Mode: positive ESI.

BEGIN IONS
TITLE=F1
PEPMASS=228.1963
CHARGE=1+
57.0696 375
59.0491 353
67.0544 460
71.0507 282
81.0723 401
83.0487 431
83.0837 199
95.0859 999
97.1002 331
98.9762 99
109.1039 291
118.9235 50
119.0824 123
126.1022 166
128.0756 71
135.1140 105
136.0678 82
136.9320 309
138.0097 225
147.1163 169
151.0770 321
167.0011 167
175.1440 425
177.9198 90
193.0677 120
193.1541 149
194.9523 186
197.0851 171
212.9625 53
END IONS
Ion formula C13H26NO2+; adduct and structure open. Elutes at 14.9 min.
Assigned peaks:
57.0696 = C4H9+
59.0491 = C3H7O+
67.0544 = C5H7+
71.0507 = C4H7O+
83.0487 = C5H7O+
95.0859 = C7H11+
97.1002 = C7H13+
147.1163 = C11H15+

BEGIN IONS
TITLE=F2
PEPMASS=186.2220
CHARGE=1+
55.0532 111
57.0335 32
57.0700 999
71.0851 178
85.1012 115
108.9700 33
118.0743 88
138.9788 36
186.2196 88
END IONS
Ion formula C12H28N+; adduct and structure open. Likely class: Organonitrogen compounds. Elutes at 14.1 min.
Assigned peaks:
55.0532 = C4H7+
57.0700 = C4H9+
71.0851 = C5H11+
85.1012 = C6H13+
186.2196 = C12H28N+ (precursor)

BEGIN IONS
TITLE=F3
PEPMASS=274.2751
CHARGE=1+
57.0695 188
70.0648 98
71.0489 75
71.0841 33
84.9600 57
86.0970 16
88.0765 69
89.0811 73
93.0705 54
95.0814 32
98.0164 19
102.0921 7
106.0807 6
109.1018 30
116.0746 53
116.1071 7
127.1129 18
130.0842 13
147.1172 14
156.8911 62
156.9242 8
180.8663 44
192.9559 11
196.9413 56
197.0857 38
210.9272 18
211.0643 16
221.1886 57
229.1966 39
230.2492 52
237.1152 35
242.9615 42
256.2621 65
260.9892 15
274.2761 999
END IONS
Ion formula C16H36NO2+; adduct and structure open. Elutes at 15.3 min.
Assigned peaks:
57.0695 = C4H9+
70.0648 = C4H8N+
71.0489 = C4H7O+
71.0841 = C5H11+
86.0970 = C5H12N+
88.0765 = C4H10NO+
93.0705 = C7H9+
109.1018 = C8H13+
127.1129 = C8H15O+
230.2492 = C14H32NO+
256.2621 = C16H34NO+
274.2761 = C16H36NO2+ (precursor)
Ranked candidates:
21% Lauryldiethanolamine, CCCCCCCCCCCCN(CCO)CCO as [M+H]+
5% Palmitic acid, CCCCCCCCCCCCCCCC(=O)O as [M+NH4]+
74% something else

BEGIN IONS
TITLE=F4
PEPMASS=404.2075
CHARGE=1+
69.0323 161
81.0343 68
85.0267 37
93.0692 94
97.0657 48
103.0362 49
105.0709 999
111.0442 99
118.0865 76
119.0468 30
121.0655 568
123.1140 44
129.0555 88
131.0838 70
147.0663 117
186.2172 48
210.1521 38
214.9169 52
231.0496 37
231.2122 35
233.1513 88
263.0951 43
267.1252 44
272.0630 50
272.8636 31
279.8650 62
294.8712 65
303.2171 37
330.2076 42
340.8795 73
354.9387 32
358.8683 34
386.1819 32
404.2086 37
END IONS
C22H30NO6+; most likely C22H26O6 as [M+NH4]+. No structure assigned. Elutes at 14.1 min.
Assigned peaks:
69.0323 = C4H5O+
81.0343 = C5H5O+
93.0692 = C7H9+
97.0657 = C6H9O+
105.0709 = C8H9+
111.0442 = C6H7O2+
121.0655 = C8H9O+
129.0555 = C6H9O3+
147.0663 = C6H11O4+
233.1513 = C15H21O2+
330.2076 = C20H28NO3+
404.2086 = C22H30NO6+ (precursor)
Ranked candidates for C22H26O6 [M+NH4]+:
27% Cc1ccc(C2OC3COC(c4ccc(C)cc4)OC3C(C(O)CO)O2)cc1
9% Cc1ccc(C2OCC(C(O)C(O)C3COC(c4ccc(C)cc4)O3)O2)cc1
4% Cc1ccccc1C1OC2COC(c3ccccc3C)OC2C(C(O)CO)O1
3% Cc1ccc(C2OCC(C3OC(c4ccc(C)cc4)OC3C(O)CO)O2)cc1
57% something else

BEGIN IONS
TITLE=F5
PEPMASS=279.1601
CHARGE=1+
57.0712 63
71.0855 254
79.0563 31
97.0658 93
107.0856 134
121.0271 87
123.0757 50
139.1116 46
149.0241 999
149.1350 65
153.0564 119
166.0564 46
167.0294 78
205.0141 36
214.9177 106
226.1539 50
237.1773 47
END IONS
C16H23O4+; most likely C16H22O4 as [M+H]+. No structure assigned. Likely class: Benzene and substituted derivatives. Elutes at 15.5 min.
Assigned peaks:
57.0712 = C4H9+
71.0855 = C5H11+
97.0658 = C6H9O+
107.0856 = C8H11+
121.0271 = C7H5O2+
139.1116 = C9H15O+
149.0241 = C8H5O3+
Ranked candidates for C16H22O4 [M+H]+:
9% Octyl hydrogen phthalate, CCCCCCCCOC(=O)c1ccccc1C(=O)O
7% Diisobutyl phthalate, CC(C)COC(=O)c1ccccc1C(=O)OCC(C)C
6% Dibutyl phthalate, CCCCOC(=O)c1ccccc1C(=O)OCCCC
4% Butyl isobutyl phthalate, CCCCOC(=O)c1ccccc1C(=O)OCC(C)C
74% something else

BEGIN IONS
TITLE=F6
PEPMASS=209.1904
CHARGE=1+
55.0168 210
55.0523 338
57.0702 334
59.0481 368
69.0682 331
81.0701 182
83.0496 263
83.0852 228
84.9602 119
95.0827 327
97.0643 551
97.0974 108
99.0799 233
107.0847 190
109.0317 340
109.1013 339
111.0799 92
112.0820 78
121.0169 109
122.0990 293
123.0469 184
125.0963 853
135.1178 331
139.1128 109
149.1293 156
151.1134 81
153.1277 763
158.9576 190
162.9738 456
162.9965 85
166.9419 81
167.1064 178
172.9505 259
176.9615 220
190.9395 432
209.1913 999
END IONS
Ion formula C14H25O+; adduct and structure open. Elutes at 14.7 min.
Assigned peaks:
55.0168 = C3H3O+
57.0702 = C4H9+
59.0481 = C3H7O+
81.0701 = C6H9+
83.0496 = C5H7O+
83.0852 = C6H11+
97.0643 = C6H9O+
99.0799 = C6H11O+
107.0847 = C8H11+
109.1013 = C8H13+
111.0799 = C7H11O+
125.0963 = C8H13O+
135.1178 = C10H15+
139.1128 = C9H15O+
153.1277 = C10H17O+
209.1913 = C14H25O+ (precursor)

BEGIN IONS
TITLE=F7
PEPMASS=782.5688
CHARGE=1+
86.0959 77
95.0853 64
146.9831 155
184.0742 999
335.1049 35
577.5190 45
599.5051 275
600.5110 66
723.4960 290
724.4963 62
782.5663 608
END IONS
Ion formula C42H82NNaO8P+; adduct and structure open. Elutes at 15.7 min.
Assigned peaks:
86.0959 = C5H12N+
95.0853 = C7H11+
723.4960 = C39H73NaO8P+
724.4963 = C38H72NNaO8P+
782.5663 = C42H82NNaO8P+ (precursor)

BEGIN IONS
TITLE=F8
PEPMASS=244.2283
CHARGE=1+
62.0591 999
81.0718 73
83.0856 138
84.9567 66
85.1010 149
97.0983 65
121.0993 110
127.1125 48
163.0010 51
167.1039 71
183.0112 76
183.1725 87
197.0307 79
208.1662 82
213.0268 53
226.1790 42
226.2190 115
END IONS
Fragments are those of a N-acylethanolamine. Mass fits NAE 12:0, C14H29NO2, as [M+H]+. The spectrum gives chain length, not branching or attachment site. Elutes at 15.8 min.
Assigned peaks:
62.0591 = C2H8NO+
83.0856 = C6H11+
85.1010 = C6H13+
127.1125 = C8H15O+
183.1725 = C12H23O+

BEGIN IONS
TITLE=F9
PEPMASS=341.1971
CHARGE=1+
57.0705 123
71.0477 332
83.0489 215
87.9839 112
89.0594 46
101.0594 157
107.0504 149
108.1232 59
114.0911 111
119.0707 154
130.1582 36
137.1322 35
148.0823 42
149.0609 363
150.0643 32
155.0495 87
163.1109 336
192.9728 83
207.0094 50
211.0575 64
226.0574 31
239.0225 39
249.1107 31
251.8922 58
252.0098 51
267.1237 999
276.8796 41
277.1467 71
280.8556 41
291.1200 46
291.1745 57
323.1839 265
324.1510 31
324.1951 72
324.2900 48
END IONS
C18H29O6+; most likely C18H28O6 as [M+H]+. No structure assigned. Likely class: Benzene and substituted derivatives. Elutes at 14.5 min.
Assigned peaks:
57.0705 = C4H9+
71.0477 = C4H7O+
83.0489 = C5H7O+
89.0594 = C4H9O2+
101.0594 = C5H9O2+
107.0504 = C7H7O+
119.0707 = C5H11O3+
149.0609 = C9H9O2+
155.0495 = C11H7O+
163.1109 = C11H15O+
267.1237 = C14H19O5+
323.1839 = C18H27O5+
Ranked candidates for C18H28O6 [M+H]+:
21% CC(C)(C)c1cc(CCC(=O)OCC(CO)(CO)CO)ccc1O (in silico)
79% something else

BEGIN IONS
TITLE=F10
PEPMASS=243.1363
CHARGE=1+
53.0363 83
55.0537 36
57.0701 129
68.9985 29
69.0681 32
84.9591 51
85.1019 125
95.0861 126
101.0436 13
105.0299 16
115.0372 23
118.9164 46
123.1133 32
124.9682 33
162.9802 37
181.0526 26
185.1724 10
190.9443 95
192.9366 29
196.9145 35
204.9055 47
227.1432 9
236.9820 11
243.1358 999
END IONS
Ion formula C14H20NaO2+; adduct and structure open. Another ion of the same compound would help confirm this. Elutes at 14.8 min.
Assigned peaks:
55.0537 = C4H7+
57.0701 = C4H9+
68.9985 = C3HO2+
85.1019 = C6H13+
95.0861 = C7H11+
105.0299 = C5H6NaO+
243.1358 = C14H20NaO2+ (precursor)

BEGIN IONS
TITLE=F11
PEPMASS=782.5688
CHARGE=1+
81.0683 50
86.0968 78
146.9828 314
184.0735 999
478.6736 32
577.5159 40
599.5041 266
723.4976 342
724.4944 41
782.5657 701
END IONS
Ion formula C42H82NNaO8P+; adduct and structure open. Likely class: Glycerophospholipids. Elutes at 15.2 min.
Assigned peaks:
86.0968 = C5H12N+
723.4976 = C39H73NaO8P+
724.4944 = C38H72NNaO8P+
782.5657 = C42H82NNaO8P+ (precursor)

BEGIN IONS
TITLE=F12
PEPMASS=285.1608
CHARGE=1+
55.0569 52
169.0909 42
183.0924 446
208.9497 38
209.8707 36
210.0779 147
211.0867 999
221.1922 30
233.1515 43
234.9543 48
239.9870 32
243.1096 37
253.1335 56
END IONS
C17H21N2O2+; most likely C17H20N2O2 as [M+H]+. No structure assigned. Elutes at 14.6 min.
Assigned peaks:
183.0924 = C12H11N2+
211.0867 = C13H11N2O+
253.1335 = C16H17N2O+

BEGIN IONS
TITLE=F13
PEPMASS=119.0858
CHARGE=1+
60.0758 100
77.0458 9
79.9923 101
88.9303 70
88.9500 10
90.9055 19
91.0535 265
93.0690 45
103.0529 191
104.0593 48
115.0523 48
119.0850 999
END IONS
Ion formula C9H11+; adduct and structure open. Elutes at 14.4 min.
Assigned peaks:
91.0535 = C7H7+
93.0690 = C7H9+
103.0529 = C8H7+
119.0850 = C9H11+ (precursor)

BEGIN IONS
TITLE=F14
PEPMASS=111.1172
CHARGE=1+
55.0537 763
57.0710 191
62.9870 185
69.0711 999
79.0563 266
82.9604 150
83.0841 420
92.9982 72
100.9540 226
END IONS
Ion formula C8H15+; adduct and structure open. Elutes at 14.4 min.
Assigned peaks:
55.0537 = C4H7+
57.0710 = C4H9+
69.0711 = C5H9+
83.0841 = C6H11+

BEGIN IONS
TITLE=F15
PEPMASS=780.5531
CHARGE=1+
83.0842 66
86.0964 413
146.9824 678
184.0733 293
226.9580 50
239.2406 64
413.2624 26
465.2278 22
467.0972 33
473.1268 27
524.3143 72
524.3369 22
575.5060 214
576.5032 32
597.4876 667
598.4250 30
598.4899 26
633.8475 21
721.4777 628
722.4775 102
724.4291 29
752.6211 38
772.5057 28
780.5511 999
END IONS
Ion formula C42H80NNaO8P+; adduct and structure open. Likely class: Glycerophospholipids. Elutes at 15.1 min.
Assigned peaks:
83.0842 = C6H11+
86.0964 = C5H12N+
146.9824 = C2H5NaO4P+
721.4777 = C39H71NaO8P+
722.4775 = C38H70NNaO8P+
780.5511 = C42H80NNaO8P+ (precursor)

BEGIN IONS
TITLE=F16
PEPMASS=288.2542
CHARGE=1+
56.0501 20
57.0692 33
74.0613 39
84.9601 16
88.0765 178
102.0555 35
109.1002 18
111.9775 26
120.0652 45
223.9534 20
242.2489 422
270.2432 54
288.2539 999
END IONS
C16H34NO3+; most likely C16H33NO3 as [M+H]+. No structure assigned. Elutes at 14.9 min.
Assigned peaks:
56.0501 = C3H6N+
57.0692 = C4H9+
74.0613 = C3H8NO+
88.0765 = C4H10NO+
102.0555 = C4H8NO2+
109.1002 = C8H13+
120.0652 = C4H10NO3+
242.2489 = C15H32NO+
270.2432 = C16H32NO2+
288.2539 = C16H34NO3+ (precursor)

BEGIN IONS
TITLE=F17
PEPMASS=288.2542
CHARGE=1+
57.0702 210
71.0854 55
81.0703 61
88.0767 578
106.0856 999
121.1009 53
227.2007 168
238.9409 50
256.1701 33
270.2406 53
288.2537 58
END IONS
[M+H]+ of Lauryl diethanolamide (C16H33NO3); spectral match. CCCCCCCCCCCC(=O)N(CCO)CCO The spectrum does not place double bonds or branches. Class: Fatty Acyls. Elutes at 15.6 min.
Assigned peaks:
57.0702 = C4H9+
71.0854 = C5H11+
81.0703 = C6H9+
88.0767 = C4H10NO+
106.0856 = C4H12NO2+
227.2007 = C14H27O2+
270.2406 = C16H32NO2+
288.2537 = C16H34NO3+ (precursor)

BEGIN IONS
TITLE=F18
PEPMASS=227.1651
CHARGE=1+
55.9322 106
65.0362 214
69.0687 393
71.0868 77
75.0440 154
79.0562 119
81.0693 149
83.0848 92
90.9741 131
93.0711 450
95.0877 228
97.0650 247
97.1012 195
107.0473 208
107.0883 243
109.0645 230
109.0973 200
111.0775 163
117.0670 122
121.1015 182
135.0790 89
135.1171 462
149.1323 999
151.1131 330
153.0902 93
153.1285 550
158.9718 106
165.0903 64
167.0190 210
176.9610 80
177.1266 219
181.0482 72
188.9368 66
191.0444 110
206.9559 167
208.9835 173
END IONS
Ion formula C13H23O3+; adduct and structure open. Elutes at 14.0 min.
Assigned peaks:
69.0687 = C5H9+
71.0868 = C5H11+
75.0440 = C3H7O2+
81.0693 = C6H9+
83.0848 = C6H11+
93.0711 = C7H9+
97.0650 = C6H9O+
97.1012 = C7H13+
109.0645 = C7H9O+
121.1015 = C9H13+
135.1171 = C10H15+
149.1323 = C11H17+
151.1131 = C10H15O+
153.0902 = C9H13O2+
153.1285 = C10H17O+
165.0903 = C10H13O2+
177.1266 = C12H17O+
Ranked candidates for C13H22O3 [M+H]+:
24% Methyl dihydrojasmonate, CCCCCC1C(=O)CCC1CC(=O)OC
10% methyl 2-[2-(3-methylbutyl)-3-oxocyclopentyl]acetate, COC(=O)CC1CCC(=O)C1CCC(C)C
66% something else

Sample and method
MS platform: 6545 Q-TOF LC/MS
Sample metadata: run type: blank
Dataset: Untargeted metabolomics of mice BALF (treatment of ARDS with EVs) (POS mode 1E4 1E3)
Tags: BALF, Mouse, ARDS, lung inflammation, Extracellular vesicles
